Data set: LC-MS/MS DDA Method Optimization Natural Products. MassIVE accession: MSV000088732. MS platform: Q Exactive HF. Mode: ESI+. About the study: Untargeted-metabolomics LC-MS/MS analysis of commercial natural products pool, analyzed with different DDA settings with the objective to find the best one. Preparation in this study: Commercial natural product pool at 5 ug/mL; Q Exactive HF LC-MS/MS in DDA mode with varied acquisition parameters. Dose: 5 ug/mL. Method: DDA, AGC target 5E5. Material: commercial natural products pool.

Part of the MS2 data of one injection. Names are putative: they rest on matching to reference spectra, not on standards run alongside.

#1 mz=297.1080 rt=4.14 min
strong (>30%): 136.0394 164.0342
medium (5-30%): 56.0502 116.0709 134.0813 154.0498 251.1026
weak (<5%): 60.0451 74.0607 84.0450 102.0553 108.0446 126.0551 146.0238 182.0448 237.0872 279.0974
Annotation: Formula C13H16N2O6, ion [M+H]+. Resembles methyl 2-[(3-formamido-2-hydroxybenzoyl)amino]-3-hydroxybutanoate (COC(=O)C(NC(=O)c1cccc(NC=O)c1O)C(C)O) but not peak for peak; possibly an isomer. Class: Benzenoids / Benzene and substituted derivatives.
Peaks:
  74.0607 = C3H8NO+
  102.0553 = C4H8NO2+
  108.0446 = C6H6NO+
  116.0709 = C5H10NO2+
  126.0551 = C6H8NO2+
  134.0813 = C5H12NO3+
  136.0394 = C7H6NO2+
  154.0498 = C7H8NO3+
  164.0342 = C8H6NO3+
  182.0448 = C8H8NO4+
  237.0872 = C11H13N2O4+
  251.1026 = C12H15N2O4+
  279.0974 = C13H15N2O5+

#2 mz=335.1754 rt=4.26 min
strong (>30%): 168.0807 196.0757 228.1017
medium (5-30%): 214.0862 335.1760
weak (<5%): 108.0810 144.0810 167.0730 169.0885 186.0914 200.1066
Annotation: Likely formula C21H22N2O2 ([M+H]+, ion C21H23N2O2+). (p = 0.86).
Peaks:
  168.0807 = C12H10N+
  196.0757 = C13H10NO+
  214.0862 = C13H12NO2+
  228.1017 = C14H14NO2+
  335.1760 = C21H23N2O2+ (precursor)
Possible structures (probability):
  C=C(C(=O)OC)c1[nH]c2ccccc2c1CC[n+]1cccc(CC)c1 as [M]+: 6%
  Lochnericine, CCC12CC(C(=O)OC)=C3Nc4ccccc4C34CCN(CC3OC31)C42 as [M+H-H2O]+: 5%
  C=CC12C=CCN3CCC4(C(=C(C(=O)OC)C1)Nc1ccccc14)C32 as [M+H]+: 4%
  other: 85%

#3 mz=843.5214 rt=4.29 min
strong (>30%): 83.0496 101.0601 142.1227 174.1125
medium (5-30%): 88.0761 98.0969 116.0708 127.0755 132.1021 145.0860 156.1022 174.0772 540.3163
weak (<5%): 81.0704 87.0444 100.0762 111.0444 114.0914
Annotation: [M+H]+, C43H74N2O14, COC1C(O)CC(=O)OC(C)CC=CC=CC(OC2CCC(N(C)C)C(C)O2)C(C)CC(CC=O)C1OC1OC(C)C(OC2CC(C)(O)C(O)C(C)O2)C(N(C)C)C1O, Spiramycin [level 2].
Peaks:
  81.0704 = C6H9+
  83.0496 = C5H7O+
  87.0444 = C4H7O2+
  88.0761 = C4H10NO+
  98.0969 = C6H12N+
  100.0762 = C5H10NO+
  101.0601 = C5H9O2+
  114.0914 = C6H12NO+
  116.0708 = C5H10NO2+
  127.0755 = C7H11O2+
  132.1021 = C6H14NO2+
  142.1227 = C8H16NO+ (piece *C1CCC(N(C)C)C(C)O1)
  145.0860 = C7H13O3+ (piece *C1CC(C)(O)C(O)C(C)O1)
  156.1022 = C8H14NO2+
  174.1125 = C8H16NO3+
  540.3163 = C28H46NO9+

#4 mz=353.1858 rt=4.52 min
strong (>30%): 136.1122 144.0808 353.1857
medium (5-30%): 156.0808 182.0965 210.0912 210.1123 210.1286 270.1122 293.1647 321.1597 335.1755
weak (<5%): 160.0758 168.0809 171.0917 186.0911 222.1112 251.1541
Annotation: Likely formula C21H24N2O3 ([M+H]+, ion C21H25N2O3+). (p = 0.94).
Peaks:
  136.1122 = C9H14N+
  144.0808 = C10H10N+
  156.0808 = C11H10N+
  160.0758 = C10H10NO+
  168.0809 = C12H10N+
  171.0917 = C11H11N2+
  182.0965 = C13H12N+
  186.0911 = C12H12NO+
  210.0912 = C14H12NO+
  210.1123 = C11H16NO3+
  210.1286 = C15H16N+
  251.1541 = C17H19N2+
  270.1122 = C16H16NO3+
  293.1647 = C19H21N2O+
  321.1597 = C20H21N2O2+
  335.1755 = C21H23N2O2+
  353.1857 = C21H25N2O3+ (precursor)
Possible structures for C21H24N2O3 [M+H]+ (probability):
  1,2-didehydro-3-hydroxy-2,3-dihydrotabersonine, CCC12C=CCN3CCC4(C(=Nc5ccccc54)C(O)(C(=O)OC)C1)C32: 38%
  CCC1=CC2CN3CCC4(O)C(=Nc5ccccc54)C(C(=O)OC)(C2)C13: 5%
  CCC12C=CCN3CCc4c([nH]c5ccccc45)C(C(=O)OC)(C1)OC32: 4%
  other: 53%

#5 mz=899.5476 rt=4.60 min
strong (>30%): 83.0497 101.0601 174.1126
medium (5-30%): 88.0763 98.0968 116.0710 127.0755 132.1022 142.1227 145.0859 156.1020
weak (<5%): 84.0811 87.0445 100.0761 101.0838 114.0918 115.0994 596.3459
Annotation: Likely formula C46H78N2O15 ([M+H]+, ion C46H79N2O15+). Likely class: Organooxygen compounds. (p = 0.93).
Peaks:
  83.0497 = C5H7O+
  87.0445 = C4H7O2+
  88.0763 = C4H10NO+
  98.0968 = C6H12N+
  101.0601 = C5H9O2+
  116.0710 = C5H10NO2+
  127.0755 = C7H11O2+
  132.1022 = C6H14NO2+
  142.1227 = C8H16NO+
  145.0859 = C7H13O3+
  156.1020 = C8H14NO2+
  174.1126 = C8H16NO3+
Possible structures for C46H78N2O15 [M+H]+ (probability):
  Spiramycin III, CCC(=O)OC1CC(=O)OC(C)CC=CC=CC(OC2CCC(N(C)C)C(C)O2)C(C)CC(CC=O)C(OC2OC(C)C(OC3CC(C)(O)C(O)C(C)O3)C(N(C)C)C2O)C1OC: 48%
  CCC(=O)OC1CC(=O)OC(C)CC=CC=CC(OC2CCC(N(C)C)C(C)O2)C(C)CC(OC=O)C(OC2OC(C)C(OC3CC(C)(O)C(O)C(C)O3)C(N(C)C)C2O)C1CC: 3%
  CCC(=O)OC1C(OC2C(CC=O)CC(C)C(OC3CCC(N(C)C)C(C)O3)C=CC=CCC(C)OC(=O)CC(O)C2OC)OC(C)C(OC2CC(C)(O)C(O)C(C)O2)C1N(C)C: 3%
  COC1C(OC(C)=O)CC(=O)OC(C)CC=CC=CC(OC2CCC(N(C)C)C(C)O2)C(C)CC(CC=O)C1OC1OC(C)C(OC2CC(C)(OC)C(O)C(C)O2)C(N(C)C)C1O (in silico): 3%
  other: 43%

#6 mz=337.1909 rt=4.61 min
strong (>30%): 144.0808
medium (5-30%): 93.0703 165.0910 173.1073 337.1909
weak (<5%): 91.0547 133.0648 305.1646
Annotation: [M+H]+, C21H24N2O2, c1ccc2[nH]c3c(c2c1)CCN1CC2C=C(CC)C1C3(C(=O)OC)C2, Catharanthine [level 2].
Peaks:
  91.0547 = C7H7+
  93.0703 = C7H9+
  133.0648 = C9H9O+
  144.0808 = C10H10N+
  165.0910 = C10H13O2+
  173.1073 = C11H13N2+
  305.1646 = C20H21N2O+
  337.1909 = C21H25N2O2+ (precursor)

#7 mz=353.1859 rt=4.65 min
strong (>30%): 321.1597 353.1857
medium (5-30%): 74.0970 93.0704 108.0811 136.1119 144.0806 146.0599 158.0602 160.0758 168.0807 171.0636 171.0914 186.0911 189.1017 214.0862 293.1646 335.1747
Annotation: Likely formula C21H24N2O3 ([M+H]+, ion C21H25N2O3+). (p = 0.76).
Peaks:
  74.0970 = C4H12N+
  93.0704 = C7H9+
  108.0811 = C7H10N+
  136.1119 = C9H14N+
  144.0806 = C10H10N+
  146.0599 = C9H8NO+
  158.0602 = C10H8NO+
  160.0758 = C10H10NO+
  168.0807 = C12H10N+
  171.0914 = C11H11N2+
  186.0911 = C12H12NO+
  189.1017 = C11H13N2O+
  214.0862 = C13H12NO2+
  293.1646 = C19H21N2O+
  321.1597 = C20H21N2O2+
  353.1857 = C21H25N2O3+ (precursor)
Possible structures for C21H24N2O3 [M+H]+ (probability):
  16-hydroxytabersonine, CCC12C=CCN3CCC4(C(=C(C(=O)OC)C1)Nc1cc(O)ccc14)C32: 10%
  CCC1=CC2CN3CCC4(O)C(=Nc5ccccc54)C(C(=O)OC)(C2)C13: 6%
  CCC1=CC2CN3CCc4c([nH]c5ccc(O)cc45)C(C(=O)OC)(C2)C13: 5%
  1,2-didehydro-3-hydroxy-2,3-dihydrotabersonine, CCC12C=CCN3CCC4(C(=Nc5ccccc54)C(O)(C(=O)OC)C1)C32: 4%
  other: 75%

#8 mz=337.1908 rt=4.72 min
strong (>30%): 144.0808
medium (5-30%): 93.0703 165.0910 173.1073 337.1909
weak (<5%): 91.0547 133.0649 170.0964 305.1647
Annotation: [M+H]+, C21H24N2O2, CCC1=CC2CN3CCc4c([nH]c5ccccc45)C(C(=O)OC)(C2)C13, Catharanthine [level 2].
Peaks:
  91.0547 = C7H7+
  93.0703 = C7H9+
  133.0649 = C9H9O+
  144.0808 = C10H10N+
  165.0910 = C10H13O2+
  173.1073 = C11H13N2+
  305.1647 = C20H21N2O+
  337.1909 = C21H25N2O2+ (precursor)

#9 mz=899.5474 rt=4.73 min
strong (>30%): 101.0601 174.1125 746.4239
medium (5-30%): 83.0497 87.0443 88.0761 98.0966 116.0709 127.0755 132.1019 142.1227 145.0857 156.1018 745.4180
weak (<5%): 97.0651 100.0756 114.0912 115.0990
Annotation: Likely formula C46H78N2O15 ([M+H]+, ion C46H79N2O15+). Likely class: Organooxygen compounds. (p = 0.92).
Peaks:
  83.0497 = C5H7O+
  87.0443 = C4H7O2+
  88.0761 = C4H10NO+
  98.0966 = C6H12N+
  100.0756 = C5H10NO+
  101.0601 = C5H9O2+
  116.0709 = C5H10NO2+
  127.0755 = C7H11O2+
  132.1019 = C6H14NO2+
  142.1227 = C8H16NO+
  145.0857 = C7H13O3+
  156.1018 = C8H14NO2+
  174.1125 = C8H16NO3+
Possible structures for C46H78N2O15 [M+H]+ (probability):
  Spiramycin III, CCC(=O)OC1CC(=O)OC(C)CC=CC=CC(OC2CCC(N(C)C)C(C)O2)C(C)CC(CC=O)C(OC2OC(C)C(OC3CC(C)(O)C(O)C(C)O3)C(N(C)C)C2O)C1OC: 48%
  CCC(=O)OC1CC(=O)OC(C)CC=CC=CC(OC2CCC(N(C)C)C(C)O2)C(C)CC(OC=O)C(OC2OC(C)C(OC3CC(C)(O)C(O)C(C)O3)C(N(C)C)C2O)C1CC: 3%
  CCC(=O)OC1C(OC2C(CC=O)CC(C)C(OC3CCC(N(C)C)C(C)O3)C=CC=CCC(C)OC(=O)CC(O)C2OC)OC(C)C(OC2CC(C)(O)C(O)C(C)O2)C1N(C)C: 3%
  COC1C(OC(C)=O)CC(=O)OC(C)CC=CC=CC(OC2CCC(N(C)C)C(C)O2)C(C)CC(CC=O)C1OC1OC(C)C(OC2CC(C)(OC)C(O)C(C)O2)C(N(C)C)C1O (in silico): 3%
  other: 43%

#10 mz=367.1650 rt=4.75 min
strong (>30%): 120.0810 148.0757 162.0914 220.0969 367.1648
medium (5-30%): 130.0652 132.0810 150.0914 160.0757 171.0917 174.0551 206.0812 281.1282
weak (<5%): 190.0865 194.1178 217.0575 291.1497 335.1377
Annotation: Ion formula C21H23N2O4+; adduct and structure open. (p = 0.99).
Peaks:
  120.0810 = C8H10N+
  130.0652 = C9H8N+
  132.0810 = C9H10N+
  148.0757 = C9H10NO+
  150.0914 = C9H12NO+
  160.0757 = C10H10NO+
  162.0914 = C10H12NO+
  171.0917 = C11H11N2+
  174.0551 = C10H8NO2+
  194.1178 = C11H16NO2+
  206.0812 = C11H12NO3+
  220.0969 = C12H14NO3+
  281.1282 = C17H17N2O2+
  291.1497 = C19H19N2O+
  367.1648 = C21H23N2O4+ (precursor)

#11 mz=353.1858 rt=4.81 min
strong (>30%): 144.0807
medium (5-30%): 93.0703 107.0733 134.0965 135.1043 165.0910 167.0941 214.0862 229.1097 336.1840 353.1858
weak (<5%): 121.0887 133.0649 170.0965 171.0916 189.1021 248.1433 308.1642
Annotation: Likely formula C21H24N2O3 ([M+H]+, ion C21H25N2O3+). (p = 0.98).
Peaks:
  93.0703 = C7H9+
  107.0733 = C7H9N+•
  134.0965 = C9H12N+
  135.1043 = C9H13N+•
  144.0807 = C10H10N+
  165.0910 = C10H13O2+
  171.0916 = C11H11N2+
  214.0862 = C13H12NO2+
  229.1097 = C14H15NO2+•
  248.1433 = C18H18N+
  308.1642 = C20H22NO2+
  353.1858 = C21H25N2O3+ (precursor)

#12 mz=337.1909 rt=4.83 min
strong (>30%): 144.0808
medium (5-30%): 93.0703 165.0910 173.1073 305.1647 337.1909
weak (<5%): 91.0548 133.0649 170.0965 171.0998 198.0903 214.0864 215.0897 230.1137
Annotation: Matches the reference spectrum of Catharanthine. Formula C21H24N2O2, ion [M+H]+, structure CCC1=CC2CN3CCc4c([nH]c5ccccc45)C(C(=O)OC)(C2)C13. Compound class: Ibogan-type alkaloids.
Peaks:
  91.0548 = C7H7+
  93.0703 = C7H9+
  133.0649 = C9H9O+
  144.0808 = C10H10N+
  165.0910 = C10H13O2+
  173.1073 = C11H13N2+
  305.1647 = C20H21N2O+
  337.1909 = C21H25N2O2+ (precursor)
